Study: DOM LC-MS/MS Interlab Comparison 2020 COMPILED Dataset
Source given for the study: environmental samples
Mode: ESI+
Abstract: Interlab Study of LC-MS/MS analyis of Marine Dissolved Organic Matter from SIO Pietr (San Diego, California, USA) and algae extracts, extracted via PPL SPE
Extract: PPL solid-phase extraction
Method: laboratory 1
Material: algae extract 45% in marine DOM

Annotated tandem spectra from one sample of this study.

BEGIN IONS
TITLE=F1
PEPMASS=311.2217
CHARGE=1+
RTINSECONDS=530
81.070 46 C6H9+
95.086 59 C7H11+
107.086 63 C8H11+
109.101 75 C8H13+
121.101 45
123.117 61 C9H15+
125.096 49 C8H13O+
149.133 100 C11H17+
209.118 46 C12H17O3+
275.200 71 C18H27O2+ (2 H2O lost)
END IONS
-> Ion formula C18H31O4+; adduct and structure open.

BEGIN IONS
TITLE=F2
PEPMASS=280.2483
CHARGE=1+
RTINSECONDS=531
81.070 2
85.101 1
89.060 71
95.086 2
107.070 4 C4H11O3+
126.022 22
133.086 16
151.097 100 C6H15O4+
155.143 1
263.222 9 C14H31O4+ (NH3 lost)
END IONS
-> Ion C14H34NO4+, likely [M+NH4]+ of C14H30O4; structure open. Class: Organooxygen compounds.
Possible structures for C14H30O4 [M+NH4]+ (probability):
2-[2-(2-octoxyethoxy)ethoxy]ethanol, CCCCCCCCOCCOCCOCCO, p=43%
not listed, p=57%

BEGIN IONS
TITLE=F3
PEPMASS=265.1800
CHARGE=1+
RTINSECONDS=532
119.086 5 C9H11+
131.086 5 C10H11+
145.101 22 C11H13+
159.117 22 C12H15+
191.107 13 C12H15O2+ (C4H10O lost)
201.164 22 C15H21+ (CH2O2 + H2O lost)
205.122 10 C13H17O2+ (C3H8O lost)
219.175 8 C15H23O+ (CH2O2 lost)
247.169 100 C16H23O2+ (H2O lost)
265.180 11 precursor
END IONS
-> Ion formula C16H25O3+; adduct and structure open.

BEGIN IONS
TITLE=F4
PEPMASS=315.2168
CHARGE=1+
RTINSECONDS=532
81.070 62 C6H9+
95.086 100 C7H11+
109.101 65 C8H13+
121.101 43
135.117 43 C10H15+
139.075 39 C8H11O2+
201.164 96 C15H21+
219.175 77 C15H23O+ (C2H8O4 lost)
251.201 52 C16H27O2+ (CH2O2 + H2O lost)
265.179 32 C16H25O3+ (CH6O2 lost)
END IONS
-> Ion C17H31O5+, likely [M+H]+ of C17H30O5; structure open.

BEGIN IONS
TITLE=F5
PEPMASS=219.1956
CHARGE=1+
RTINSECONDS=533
89.060 100
107.070 55 C4H11O3+
119.086 15
131.085 12
145.101 15
159.080 13
159.117 23
173.133 22
201.127 16
201.163 18
END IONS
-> Ion C12H27O3+, likely [M+H]+ of C12H26O3; structure open.

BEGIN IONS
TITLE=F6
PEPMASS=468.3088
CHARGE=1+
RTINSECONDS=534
86.097 19 C5H12N+
95.086 2
104.107 87 C5H14NO+
109.101 2
125.000 6 C2H6O4P+
133.101 1
184.074 100 C5H15NO4P+
285.242 4
450.299 9 C22H45NO6P+ (H2O lost)
468.309 20 precursor
END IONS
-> Level 3: LPC 14:0 | C22H46NO7P | [M+H]+. Branching and the place of the chain on the backbone are not determined.

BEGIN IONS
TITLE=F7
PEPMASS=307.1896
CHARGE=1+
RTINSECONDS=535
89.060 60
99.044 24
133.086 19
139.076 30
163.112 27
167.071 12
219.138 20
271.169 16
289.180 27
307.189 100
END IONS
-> Unassigned.

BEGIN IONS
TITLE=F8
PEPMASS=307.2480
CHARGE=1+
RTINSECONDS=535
89.060 100 C4H9O2+
93.070 24 C7H9+
99.044 26 C5H7O2+
133.086 29 C6H13O3+
139.075 72 C8H11O2+
163.112 65 C11H15O+
167.070 29
219.138 38
271.170 31
289.180 49
END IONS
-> Ion C16H35O5+, likely [M+H]+ of C16H34O5; structure open.
Possible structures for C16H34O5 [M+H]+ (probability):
CCCCCCCCOCCOCCOCCOCCO, p=14%
not listed, p=86%

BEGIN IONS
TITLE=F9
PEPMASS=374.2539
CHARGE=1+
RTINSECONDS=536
81.070 12 C6H9+
93.070 10 C7H9+
95.086 18 C7H11+
107.085 11 C8H11+
109.101 14 C8H13+
247.170 14 C16H23O2+
261.185 15 C17H25O2+
279.196 58 C17H27O3+ (C2H9NO3 lost)
289.180 21 C18H25O3+ (CH11NO3 lost)
307.191 100 C18H27O4+ (CH9NO2 lost)
END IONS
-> Ion C19H36NO6+, likely [M+NH4]+ of C19H32O6; structure open.

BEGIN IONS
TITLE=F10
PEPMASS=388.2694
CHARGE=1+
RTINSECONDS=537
81.070 25 C6H9+
113.060 100 C6H9O2+
121.101 33
135.117 30 C10H15+
163.112 26 C11H15O+
227.128 57 C12H19O4+
275.201 90 C18H27O2+
303.195 42 C19H27O3+ (CH11NO3 lost)
321.206 50 C19H29O4+ (CH9NO2 lost)
339.181 27
END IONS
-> Ion C20H38NO6+, likely [M+NH4]+ of C20H34O6; structure open.

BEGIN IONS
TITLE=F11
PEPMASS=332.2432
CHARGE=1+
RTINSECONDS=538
95.086 60 C7H11+
107.086 29 C8H11+
109.101 42 C8H13+
121.101 38
135.117 100 C10H15+
191.179 36 C14H23+
201.164 53 C15H21+
219.174 55 C15H23O+
237.185 28 C15H25O2+ (C2H9NO3 lost)
251.201 64 C16H27O2+ (CH7NO3 lost)
END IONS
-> Ion C17H34NO5+, likely [M+NH4]+ of C17H30O5; structure open.

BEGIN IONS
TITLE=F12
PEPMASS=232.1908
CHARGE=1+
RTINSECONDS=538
81.070 20 C6H9+
93.070 5 C7H9+
95.086 15 C7H11+
137.133 37 C10H17+ (C2H9NO3 lost)
147.117 29 C11H15+ (CH11NO3 lost)
155.143 4 C10H19O+ (C2H7NO2 lost)
165.128 13 C11H17O+ (CH9NO2 lost)
183.138 24 C11H19O2+ (CH7NO lost)
201.149 100 C11H21O3+ (CH5N lost)
215.164 12 C12H23O3+ (NH3 lost)
END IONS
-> Ion formula C12H26NO3+; adduct and structure open. Class: Fatty Acyls.
